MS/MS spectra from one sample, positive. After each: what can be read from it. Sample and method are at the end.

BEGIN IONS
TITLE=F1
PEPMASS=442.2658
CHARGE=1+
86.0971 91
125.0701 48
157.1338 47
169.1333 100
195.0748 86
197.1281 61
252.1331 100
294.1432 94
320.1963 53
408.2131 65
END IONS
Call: C20H36N5O6+; most likely C20H35N5O6 as [M+H]+. No structure assigned. Estimated probability 0.96. Elutes at 2.8 min.
Structure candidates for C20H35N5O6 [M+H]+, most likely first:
CC(C)CC(NC(=O)C(NC(=O)C1CCCN1C(=O)C(N)CC(N)=O)C(C)C)C(=O)O (in silico) (5%)
CCC(C)C(NC(=O)C(NC(=O)C1CCCN1C(=O)C(N)CC(N)=O)C(C)C)C(=O)O (in silico) (5%)
none of these (90%)
Peak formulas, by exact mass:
86.0971 C5H12N+
125.0701 C6H9N2O+
157.1338 C8H17N2O+
169.1333 C9H17N2O+
195.0748 C7H9N5O2+•
197.1281 C10H17N2O2+
252.1331 C12H18N3O3+
294.1432 C14H20N3O4+
320.1963 C17H26N3O3+

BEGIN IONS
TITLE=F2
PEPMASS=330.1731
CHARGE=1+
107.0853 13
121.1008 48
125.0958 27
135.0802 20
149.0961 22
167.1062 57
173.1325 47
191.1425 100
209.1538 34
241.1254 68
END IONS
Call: The ion is C16H28NO4S+. Estimated probability 1.00. Elutes at 2.8 min.
Peak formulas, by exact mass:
107.0853 C8H11+
121.1008 C9H13+
125.0958 C8H13O+
135.0802 C9H11O+
149.0961 C10H13O+
167.1062 C10H15O2+
173.1325 C13H17+
191.1425 C13H19O+
209.1538 C13H21O2+
241.1254 C13H21O2S+ (C3H7NO2 lost)

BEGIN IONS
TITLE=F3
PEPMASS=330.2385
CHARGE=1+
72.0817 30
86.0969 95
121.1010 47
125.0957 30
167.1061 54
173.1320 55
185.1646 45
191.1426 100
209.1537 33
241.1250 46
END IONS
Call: C16H32N3O4+; most likely C16H31N3O4 as [M+H]+. No structure assigned. Estimated probability 0.99. Elutes at 2.8 min.
Structure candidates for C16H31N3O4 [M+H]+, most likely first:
Leu-Val-Val, CC(C)CC(N)C(=O)NC(C(=O)NC(C(=O)O)C(C)C)C(C)C (11%)
none of these (89%)
Peak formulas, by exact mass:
86.0969 C5H12N+
121.1010 C9H13+
125.0957 C8H13O+
167.1061 C10H15O2+
173.1320 C13H17+
185.1646 C10H21N2O+
191.1426 C13H19O+
209.1537 C13H21O2+

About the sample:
Source given for the study: food metagenome
Mass spectrometer: maXis
Latitude and longitude as deposited: 33.07 N, 116.59 W
Time: day 15 of fermentation
Method: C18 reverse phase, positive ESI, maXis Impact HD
Material: supernatant from fermenting juice
Strain: apple variety Ribston Pippen
Extract: methanol
Study: GFOP - Food - Plate1-26;28
